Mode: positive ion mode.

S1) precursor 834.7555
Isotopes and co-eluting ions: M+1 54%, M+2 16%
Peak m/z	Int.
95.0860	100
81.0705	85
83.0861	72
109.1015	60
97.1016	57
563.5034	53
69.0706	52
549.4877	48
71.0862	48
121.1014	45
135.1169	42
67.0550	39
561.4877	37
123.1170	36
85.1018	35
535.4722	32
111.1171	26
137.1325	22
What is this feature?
Lipid: TG 49:2 (C52H96O6, [M+NH4]+). RT 28.0 min. Collision energy 30.
Fragment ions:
  563.5034 C36H67O4+
  561.4877 C36H65O4+
  549.4877 C35H65O4+
  535.4722 C34H63O4+
  137.1325 C10H17+
  135.1169 C10H15+
  123.1170 C9H15+
  121.1014 C9H13+
  111.1171 C8H15+
  109.1015 C8H13+
  97.1016 C7H13+
  95.0860 C7H11+
  85.1018 C6H13+
  83.0861 C6H11+
  81.0705 C6H9+
  71.0862 C5H11+
  69.0706 C5H9+
  67.0550 C5H7+

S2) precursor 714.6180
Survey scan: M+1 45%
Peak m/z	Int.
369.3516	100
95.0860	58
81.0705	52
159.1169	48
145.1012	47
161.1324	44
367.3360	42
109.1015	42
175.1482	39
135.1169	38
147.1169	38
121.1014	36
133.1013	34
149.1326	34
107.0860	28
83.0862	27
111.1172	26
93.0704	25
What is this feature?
Level 3: CE 22:6 | C49H76O2 | [M+NH4]+. RT 27.9 min. Collision energy 30.
Fragment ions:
  369.3516 C27H45+
  367.3360 C27H43+
  175.1482 C13H19+
  161.1324 C12H17+
  159.1169 C12H15+
  149.1326 C11H17+
  147.1169 C11H15+
  145.1012 C11H13+
  135.1169 C10H15+
  133.1013 C10H13+
  121.1014 C9H13+
  111.1172 C8H15+
  109.1015 C8H13+
  107.0860 C8H11+
  95.0860 C7H11+
  93.0704 C7H9+
  83.0862 C6H11+
  81.0705 C6H9+

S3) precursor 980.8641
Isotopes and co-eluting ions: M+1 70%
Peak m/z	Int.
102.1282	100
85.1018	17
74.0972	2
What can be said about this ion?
Ion formula C63H114NO6+; adduct and structure open. RT 27.6 min. Collision energy 30.
Fragment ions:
  85.1018 C6H13+

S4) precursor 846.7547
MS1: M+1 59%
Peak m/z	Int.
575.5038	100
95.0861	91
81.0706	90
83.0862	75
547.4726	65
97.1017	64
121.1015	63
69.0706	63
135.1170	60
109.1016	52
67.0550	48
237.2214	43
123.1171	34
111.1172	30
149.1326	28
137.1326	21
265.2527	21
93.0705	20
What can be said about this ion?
triacylglycerol; TG 50:3; C53H96O6; [M+NH4]+. Sum composition; the individual chains are not resolved. RT 27.6 min. Collision energy 30.
Fragment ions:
  575.5038 C37H67O4+
  547.4726 C35H63O4+
  265.2527 C18H33O+
  237.2214 C16H29O+
  149.1326 C11H17+
  137.1326 C10H17+
  135.1170 C10H15+
  123.1171 C9H15+
  121.1015 C9H13+
  111.1172 C8H15+
  109.1016 C8H13+
  97.1017 C7H13+
  95.0861 C7H11+
  93.0705 C7H9+
  83.0862 C6H11+
  81.0706 C6H9+
  69.0706 C5H9+
  67.0550 C5H7+

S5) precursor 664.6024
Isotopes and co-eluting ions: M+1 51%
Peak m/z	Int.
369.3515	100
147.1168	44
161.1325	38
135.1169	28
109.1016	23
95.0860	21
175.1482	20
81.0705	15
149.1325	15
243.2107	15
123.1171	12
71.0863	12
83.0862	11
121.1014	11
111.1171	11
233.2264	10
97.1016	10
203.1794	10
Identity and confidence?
CE 18:3, C45H74O2, [M+NH4]+; cholesteryl ester by its class-specific fragments. RT 28.1 min. Collision energy 30.
Fragment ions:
  369.3515 C27H45+
  243.2107 C18H27+
  233.2264 C17H29+
  203.1794 C15H23+
  175.1482 C13H19+
  161.1325 C12H17+
  149.1325 C11H17+
  147.1168 C11H15+
  135.1169 C10H15+
  123.1171 C9H15+
  121.1014 C9H13+
  111.1171 C8H15+
  109.1016 C8H13+
  97.1016 C7H13+
  95.0860 C7H11+
  83.0862 C6H11+
  81.0705 C6H9+
  71.0863 C5H11+

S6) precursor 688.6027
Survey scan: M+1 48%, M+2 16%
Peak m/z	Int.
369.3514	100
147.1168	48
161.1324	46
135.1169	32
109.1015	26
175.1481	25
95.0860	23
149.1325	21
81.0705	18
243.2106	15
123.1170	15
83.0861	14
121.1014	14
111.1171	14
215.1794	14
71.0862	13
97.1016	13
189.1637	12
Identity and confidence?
cholesteryl ester; CE 20:5; C47H74O2; [M+NH4]+. RT 27.9 min. Collision energy 30.
Fragment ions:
  369.3514 C27H45+
  243.2106 C18H27+
  215.1794 C16H23+
  189.1637 C14H21+
  175.1481 C13H19+
  161.1324 C12H17+
  149.1325 C11H17+
  147.1168 C11H15+
  135.1169 C10H15+
  123.1170 C9H15+
  121.1014 C9H13+
  111.1171 C8H15+
  109.1015 C8H13+
  97.1016 C7H13+
  95.0860 C7H11+
  83.0861 C6H11+
  81.0705 C6H9+
  71.0862 C5H11+

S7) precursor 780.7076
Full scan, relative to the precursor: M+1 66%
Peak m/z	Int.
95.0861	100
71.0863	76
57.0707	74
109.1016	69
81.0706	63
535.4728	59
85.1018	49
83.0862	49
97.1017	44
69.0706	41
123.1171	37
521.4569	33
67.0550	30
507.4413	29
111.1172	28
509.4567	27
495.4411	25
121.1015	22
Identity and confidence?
Ion formula C48H94NO6+; adduct and structure open. Likely class: Glycerolipids. RT 27.5 min. Collision energy 30.
Fragment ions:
  535.4728 C34H63O4+
  521.4569 C33H61O4+
  509.4567 C32H61O4+
  507.4413 C32H59O4+
  495.4411 C31H59O4+
  123.1171 C9H15+
  121.1015 C9H13+
  111.1172 C8H15+
  109.1016 C8H13+
  97.1017 C7H13+
  95.0861 C7H11+
  85.1018 C6H13+
  83.0862 C6H11+
  81.0706 C6H9+
  71.0863 C5H11+
  69.0706 C5H9+
  67.0550 C5H7+
  57.0707 C4H9+

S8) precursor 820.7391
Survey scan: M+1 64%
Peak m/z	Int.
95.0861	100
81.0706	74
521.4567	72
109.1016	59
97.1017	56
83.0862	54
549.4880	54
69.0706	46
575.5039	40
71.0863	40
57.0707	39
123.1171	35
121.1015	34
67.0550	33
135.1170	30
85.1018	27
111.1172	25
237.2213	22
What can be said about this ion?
triacylglycerol; TG 48:2; C51H94O6; [M+NH4]+. Sum composition; the individual chains are not resolved. RT 27.6 min. Collision energy 30.
Fragment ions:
  575.5039 C37H67O4+
  549.4880 C35H65O4+
  521.4567 C33H61O4+
  237.2213 C16H29O+
  135.1170 C10H15+
  123.1171 C9H15+
  121.1015 C9H13+
  111.1172 C8H15+
  109.1016 C8H13+
  97.1017 C7H13+
  95.0861 C7H11+
  85.1018 C6H13+
  83.0862 C6H11+
  81.0706 C6H9+
  71.0863 C5H11+
  69.0706 C5H9+
  67.0550 C5H7+
  57.0707 C4H9+

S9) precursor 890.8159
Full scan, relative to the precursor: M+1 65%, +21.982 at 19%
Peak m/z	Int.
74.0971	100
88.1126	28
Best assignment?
Ion formula C56H108NO6+; adduct and structure open. RT 27.9 min. Collision energy 30.

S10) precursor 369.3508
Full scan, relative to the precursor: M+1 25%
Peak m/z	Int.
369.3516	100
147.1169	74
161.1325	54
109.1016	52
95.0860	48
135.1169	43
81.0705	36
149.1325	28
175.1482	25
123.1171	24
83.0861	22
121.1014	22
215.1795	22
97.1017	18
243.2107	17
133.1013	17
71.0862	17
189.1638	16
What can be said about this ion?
Ion formula C27H45+; adduct and structure open. Possibly formed in the source. May be an in-source fragment of S6. RT 27.9 min. Collision energy 30.
Fragment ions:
  369.3516 C27H45+ precursor
  243.2107 C18H27+
  215.1795 C16H23+
  189.1638 C14H21+
  175.1482 C13H19+
  161.1325 C12H17+
  149.1325 C11H17+
  147.1169 C11H15+
  135.1169 C10H15+
  133.1013 C10H13+
  123.1171 C9H15+
  121.1014 C9H13+
  109.1016 C8H13+
  97.1017 C7H13+
  95.0860 C7H11+
  83.0861 C6H11+
  81.0705 C6H9+
  71.0862 C5H11+

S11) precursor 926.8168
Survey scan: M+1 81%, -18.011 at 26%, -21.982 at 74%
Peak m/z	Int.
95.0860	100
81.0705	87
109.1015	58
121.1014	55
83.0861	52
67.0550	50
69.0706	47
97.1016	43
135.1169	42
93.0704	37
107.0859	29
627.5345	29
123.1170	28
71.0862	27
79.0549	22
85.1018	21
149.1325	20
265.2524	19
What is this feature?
triacylglycerol; TG 56:5; C59H104O6; [M+NH4]+. RT 28.2 min. Collision energy 30.
Fragment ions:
  627.5345 C41H71O4+
  265.2524 C18H33O+
  149.1325 C11H17+
  135.1169 C10H15+
  123.1170 C9H15+
  121.1014 C9H13+
  109.1015 C8H13+
  107.0859 C8H11+
  97.1016 C7H13+
  95.0860 C7H11+
  93.0704 C7H9+
  85.1018 C6H13+
  83.0861 C6H11+
  81.0705 C6H9+
  79.0549 C6H7+
  71.0862 C5H11+
  69.0706 C5H9+
  67.0550 C5H7+

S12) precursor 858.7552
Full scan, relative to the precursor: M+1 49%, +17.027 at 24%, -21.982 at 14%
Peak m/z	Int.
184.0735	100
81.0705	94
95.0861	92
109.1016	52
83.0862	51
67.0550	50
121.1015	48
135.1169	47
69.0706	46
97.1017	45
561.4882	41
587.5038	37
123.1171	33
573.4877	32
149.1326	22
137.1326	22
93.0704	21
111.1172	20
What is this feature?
Precursor ion composition C54H100NO6+; no structure assigned. RT 27.5 min. Collision energy 30.
Fragment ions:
  587.5038 C38H67O4+
  573.4877 C37H65O4+
  561.4882 C36H65O4+
  184.0735 C9H12O4+•
  149.1326 C11H17+
  137.1326 C10H17+
  135.1169 C10H15+
  123.1171 C9H15+
  121.1015 C9H13+
  111.1172 C8H15+
  109.1016 C8H13+
  97.1017 C7H13+
  95.0861 C7H11+
  93.0704 C7H9+
  83.0862 C6H11+
  81.0705 C6H9+
  69.0706 C5H9+
  67.0550 C5H7+

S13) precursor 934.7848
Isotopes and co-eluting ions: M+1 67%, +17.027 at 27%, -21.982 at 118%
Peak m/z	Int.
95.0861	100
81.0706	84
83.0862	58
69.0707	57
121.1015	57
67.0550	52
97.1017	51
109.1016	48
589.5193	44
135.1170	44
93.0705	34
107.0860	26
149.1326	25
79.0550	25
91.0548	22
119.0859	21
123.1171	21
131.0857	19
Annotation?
Ion C60H104NO6+, likely [M+NH4]+ of C60H100O6; structure open. RT 27.6 min. Collision energy 30.
Fragment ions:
  589.5193 C38H69O4+
  149.1326 C11H17+
  135.1170 C10H15+
  131.0857 C10H11+
  123.1171 C9H15+
  121.1015 C9H13+
  119.0859 C9H11+
  109.1016 C8H13+
  107.0860 C8H11+
  97.1017 C7H13+
  95.0861 C7H11+
  93.0705 C7H9+
  91.0548 C7H7+
  83.0862 C6H11+
  81.0706 C6H9+
  79.0550 C6H7+
  69.0707 C5H9+
  67.0550 C5H7+

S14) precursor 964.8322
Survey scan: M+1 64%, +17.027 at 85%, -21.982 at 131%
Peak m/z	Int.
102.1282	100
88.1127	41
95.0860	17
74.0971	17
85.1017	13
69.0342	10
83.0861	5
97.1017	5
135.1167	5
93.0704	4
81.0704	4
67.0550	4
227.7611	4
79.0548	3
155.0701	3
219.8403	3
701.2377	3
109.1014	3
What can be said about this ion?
Ion formula C62H110NO6+; adduct and structure open. RT 27.9 min. Collision energy 30.
Fragment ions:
  135.1167 C10H15+
  97.1017 C7H13+
  95.0860 C7H11+
  93.0704 C7H9+
  85.1017 C6H13+
  83.0861 C6H11+
  81.0704 C6H9+
  69.0342 C4H5O+

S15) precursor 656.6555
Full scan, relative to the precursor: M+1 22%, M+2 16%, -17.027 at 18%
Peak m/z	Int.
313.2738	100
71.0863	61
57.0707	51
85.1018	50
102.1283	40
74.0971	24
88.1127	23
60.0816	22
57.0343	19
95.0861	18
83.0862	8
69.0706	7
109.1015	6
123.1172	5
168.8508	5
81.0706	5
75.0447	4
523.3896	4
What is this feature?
Ion formula C41H86NO4+; adduct and structure open. RT 27.5 min. Collision energy 30.
Fragment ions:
  313.2738 C19H37O3+
  123.1172 C9H15+
  109.1015 C8H13+
  95.0861 C7H11+
  85.1018 C6H13+
  83.0862 C6H11+
  81.0706 C6H9+
  75.0447 C3H7O2+
  71.0863 C5H11+
  69.0706 C5H9+
  57.0707 C4H9+
  57.0343 C3H5O+

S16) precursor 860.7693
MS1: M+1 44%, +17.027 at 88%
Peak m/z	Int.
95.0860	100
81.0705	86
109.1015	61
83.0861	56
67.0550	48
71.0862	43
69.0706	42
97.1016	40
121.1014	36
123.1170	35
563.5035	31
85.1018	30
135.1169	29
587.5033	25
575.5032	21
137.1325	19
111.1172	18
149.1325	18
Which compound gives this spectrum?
[M+NH4]+ of TG 51:3, C54H98O6 (rule-based lipid annotation). RT 28.0 min. Collision energy 30.
Fragment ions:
  587.5033 C38H67O4+
  575.5032 C37H67O4+
  563.5035 C36H67O4+
  149.1325 C11H17+
  137.1325 C10H17+
  135.1169 C10H15+
  123.1170 C9H15+
  121.1014 C9H13+
  111.1172 C8H15+
  109.1015 C8H13+
  97.1016 C7H13+
  95.0860 C7H11+
  85.1018 C6H13+
  83.0861 C6H11+
  81.0705 C6H9+
  71.0862 C5H11+
  69.0706 C5H9+
  67.0550 C5H7+

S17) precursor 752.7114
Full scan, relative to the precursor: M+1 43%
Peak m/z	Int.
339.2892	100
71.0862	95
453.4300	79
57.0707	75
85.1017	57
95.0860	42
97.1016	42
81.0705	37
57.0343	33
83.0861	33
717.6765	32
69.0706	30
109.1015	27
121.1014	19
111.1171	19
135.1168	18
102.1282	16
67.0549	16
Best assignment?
Ion formula C47H94NO5+; adduct and structure open. Likely class: Glycerolipids. RT 27.9 min. Collision energy 30.
Fragment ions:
  717.6765 C47H89O4+
  453.4300 C29H57O3+
  339.2892 C21H39O3+
  135.1168 C10H15+
  121.1014 C9H13+
  111.1171 C8H15+
  109.1015 C8H13+
  97.1016 C7H13+
  95.0860 C7H11+
  85.1017 C6H13+
  83.0861 C6H11+
  81.0705 C6H9+
  71.0862 C5H11+
  69.0706 C5H9+
  67.0549 C5H7+
  57.0707 C4H9+
  57.0343 C3H5O+

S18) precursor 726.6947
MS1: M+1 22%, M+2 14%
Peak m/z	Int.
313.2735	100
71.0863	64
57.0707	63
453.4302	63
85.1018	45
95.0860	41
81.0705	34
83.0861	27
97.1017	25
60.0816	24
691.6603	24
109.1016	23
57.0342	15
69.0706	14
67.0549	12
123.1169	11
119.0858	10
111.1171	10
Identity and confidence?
Ion formula C45H92NO5+; adduct and structure open. RT 28.0 min. Collision energy 30.
Fragment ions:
  691.6603 C45H87O4+
  453.4302 C29H57O3+
  313.2735 C19H37O3+
  123.1169 C9H15+
  119.0858 C9H11+
  111.1171 C8H15+
  109.1016 C8H13+
  97.1017 C7H13+
  95.0860 C7H11+
  85.1018 C6H13+
  83.0861 C6H11+
  81.0705 C6H9+
  71.0863 C5H11+
  69.0706 C5H9+
  67.0549 C5H7+
  57.0707 C4H9+
  57.0342 C3H5O+

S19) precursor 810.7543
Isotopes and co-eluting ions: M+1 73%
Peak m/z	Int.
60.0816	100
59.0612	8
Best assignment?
Ion formula C50H100NO6+; adduct and structure open. Likely class: Glycerolipids. RT 27.9 min. Collision energy 30.

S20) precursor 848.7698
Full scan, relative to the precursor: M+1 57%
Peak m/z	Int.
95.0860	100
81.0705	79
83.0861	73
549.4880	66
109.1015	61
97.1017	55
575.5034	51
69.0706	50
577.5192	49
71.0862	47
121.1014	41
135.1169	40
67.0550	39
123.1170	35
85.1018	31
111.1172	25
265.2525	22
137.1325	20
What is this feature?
Lipid: TG 50:2 (C53H98O6, [M+NH4]+). RT 28.2 min. Collision energy 30.
Fragment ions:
  577.5192 C37H69O4+
  575.5034 C37H67O4+
  549.4880 C35H65O4+
  265.2525 C18H33O+
  137.1325 C10H17+
  135.1169 C10H15+
  123.1170 C9H15+
  121.1014 C9H13+
  111.1172 C8H15+
  109.1015 C8H13+
  97.1017 C7H13+
  95.0860 C7H11+
  85.1018 C6H13+
  83.0861 C6H11+
  81.0705 C6H9+
  71.0862 C5H11+
  69.0706 C5H9+
  67.0550 C5H7+

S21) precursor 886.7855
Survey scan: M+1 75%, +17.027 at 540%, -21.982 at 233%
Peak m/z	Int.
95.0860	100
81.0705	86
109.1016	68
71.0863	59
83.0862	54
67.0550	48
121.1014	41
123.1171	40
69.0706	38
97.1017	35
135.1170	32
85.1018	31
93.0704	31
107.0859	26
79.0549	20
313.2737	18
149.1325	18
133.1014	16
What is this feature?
Ion formula probably C56H104NO6+. RT 28.1 min. Collision energy 30.
Fragment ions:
  313.2737 C19H37O3+
  149.1325 C11H17+
  135.1170 C10H15+
  133.1014 C10H13+
  123.1171 C9H15+
  121.1014 C9H13+
  109.1016 C8H13+
  107.0859 C8H11+
  97.1017 C7H13+
  95.0860 C7H11+
  93.0704 C7H9+
  85.1018 C6H13+
  83.0862 C6H11+
  81.0705 C6H9+
  79.0549 C6H7+
  71.0863 C5H11+
  69.0706 C5H9+
  67.0550 C5H7+

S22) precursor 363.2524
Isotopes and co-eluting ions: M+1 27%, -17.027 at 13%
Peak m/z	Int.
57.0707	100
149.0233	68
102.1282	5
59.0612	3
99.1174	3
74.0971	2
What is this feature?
No confident match or formula. RT 28.0 min. Collision energy 30.

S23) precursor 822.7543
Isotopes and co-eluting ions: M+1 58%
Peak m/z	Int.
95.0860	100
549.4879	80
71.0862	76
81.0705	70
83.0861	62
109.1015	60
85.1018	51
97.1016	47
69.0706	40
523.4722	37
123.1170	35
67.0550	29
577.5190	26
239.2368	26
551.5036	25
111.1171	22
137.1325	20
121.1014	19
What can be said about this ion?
[M+NH4]+ of TG 48:1, C51H96O6 (rule-based lipid annotation). RT 28.2 min. Collision energy 30.
Fragment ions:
  577.5190 C37H69O4+
  551.5036 C35H67O4+
  549.4879 C35H65O4+
  523.4722 C33H63O4+
  239.2368 C16H31O+
  137.1325 C10H17+
  123.1170 C9H15+
  121.1014 C9H13+
  111.1171 C8H15+
  109.1015 C8H13+
  97.1016 C7H13+
  95.0860 C7H11+
  85.1018 C6H13+
  83.0861 C6H11+
  81.0705 C6H9+
  71.0862 C5H11+
  69.0706 C5H9+
  67.0550 C5H7+

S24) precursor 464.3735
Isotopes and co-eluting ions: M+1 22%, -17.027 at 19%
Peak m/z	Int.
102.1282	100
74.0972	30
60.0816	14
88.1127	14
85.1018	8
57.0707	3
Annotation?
Precursor ion composition C28H50NO4+; no structure assigned. RT 27.5 min. Collision energy 30.
Fragment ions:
  102.1282 C6H16N+
  88.1127 C5H14N+
  85.1018 C6H13+
  74.0972 C4H12N+
  60.0816 C3H10N+

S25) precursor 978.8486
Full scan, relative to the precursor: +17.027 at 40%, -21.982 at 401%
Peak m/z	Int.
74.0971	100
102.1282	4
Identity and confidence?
Ion formula C63H112NO6+; adduct and structure open. RT 27.9 min. Collision energy 30.
Fragment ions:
  74.0971 C4H12N+

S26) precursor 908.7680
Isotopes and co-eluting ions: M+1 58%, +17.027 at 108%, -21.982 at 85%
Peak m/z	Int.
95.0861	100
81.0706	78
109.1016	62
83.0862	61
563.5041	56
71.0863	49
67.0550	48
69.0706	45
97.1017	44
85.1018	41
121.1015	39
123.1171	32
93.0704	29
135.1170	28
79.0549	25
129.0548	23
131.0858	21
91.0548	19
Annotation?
Ion C58H102NO6+, likely [M+NH4]+ of C58H98O6; structure open. Likely class: Glycerolipids. RT 27.6 min. Collision energy 30.
Fragment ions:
  563.5041 C36H67O4+
  135.1170 C10H15+
  131.0858 C10H11+
  129.0548 C6H9O3+
  123.1171 C9H15+
  121.1015 C9H13+
  109.1016 C8H13+
  97.1017 C7H13+
  95.0861 C7H11+
  93.0704 C7H9+
  91.0548 C7H7+
  85.1018 C6H13+
  83.0862 C6H11+
  81.0706 C6H9+
  79.0549 C6H7+
  71.0863 C5H11+
  69.0706 C5H9+
  67.0550 C5H7+

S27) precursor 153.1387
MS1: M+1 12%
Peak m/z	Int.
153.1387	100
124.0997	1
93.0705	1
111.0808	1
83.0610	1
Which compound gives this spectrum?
Ion formula C9H17N2+; adduct and structure open. RT 27.8 min. Collision energy 30.
Fragment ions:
  153.1387 C9H17N2+ precursor
  93.0705 C7H9+
  83.0610 C4H7N2+

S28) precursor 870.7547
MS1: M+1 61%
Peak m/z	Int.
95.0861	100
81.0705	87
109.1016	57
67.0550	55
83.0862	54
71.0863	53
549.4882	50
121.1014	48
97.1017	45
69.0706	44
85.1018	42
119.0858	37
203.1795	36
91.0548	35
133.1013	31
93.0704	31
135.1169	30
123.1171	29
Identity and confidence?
Ion C55H100NO6+, likely [M+NH4]+ of C55H96O6; structure open. Likely class: Glycerolipids. RT 27.6 min. Collision energy 30.
Fragment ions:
  549.4882 C35H65O4+
  203.1795 C15H23+
  135.1169 C10H15+
  133.1013 C10H13+
  123.1171 C9H15+
  121.1014 C9H13+
  119.0858 C9H11+
  109.1016 C8H13+
  97.1017 C7H13+
  95.0861 C7H11+
  93.0704 C7H9+
  91.0548 C7H7+
  85.1018 C6H13+
  83.0862 C6H11+
  81.0705 C6H9+
  71.0863 C5H11+
  69.0706 C5H9+
  67.0550 C5H7+

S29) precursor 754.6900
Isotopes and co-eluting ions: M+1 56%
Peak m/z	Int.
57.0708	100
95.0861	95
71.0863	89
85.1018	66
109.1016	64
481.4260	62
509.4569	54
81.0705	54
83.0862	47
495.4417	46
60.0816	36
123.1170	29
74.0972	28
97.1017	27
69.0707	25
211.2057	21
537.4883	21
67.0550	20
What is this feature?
Ion formula C46H92NO6+; adduct and structure open. Likely class: Glycerolipids. RT 27.6 min. Collision energy 30.
Fragment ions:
  537.4883 C34H65O4+
  509.4569 C32H61O4+
  495.4417 C31H59O4+
  481.4260 C30H57O4+
  211.2057 C14H27O+
  123.1170 C9H15+
  109.1016 C8H13+
  97.1017 C7H13+
  95.0861 C7H11+
  85.1018 C6H13+
  83.0862 C6H11+
  81.0705 C6H9+
  71.0863 C5H11+
  69.0707 C5H9+
  67.0550 C5H7+
  57.0708 C4H9+

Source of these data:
Organism or sample type: Homo sapiens
MS platform: Thermo Q Exactive Orbitrap
Strain: MiaPaCa-2
Extract: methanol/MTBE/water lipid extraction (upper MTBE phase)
Material: pancreatic cancer cells
Sample: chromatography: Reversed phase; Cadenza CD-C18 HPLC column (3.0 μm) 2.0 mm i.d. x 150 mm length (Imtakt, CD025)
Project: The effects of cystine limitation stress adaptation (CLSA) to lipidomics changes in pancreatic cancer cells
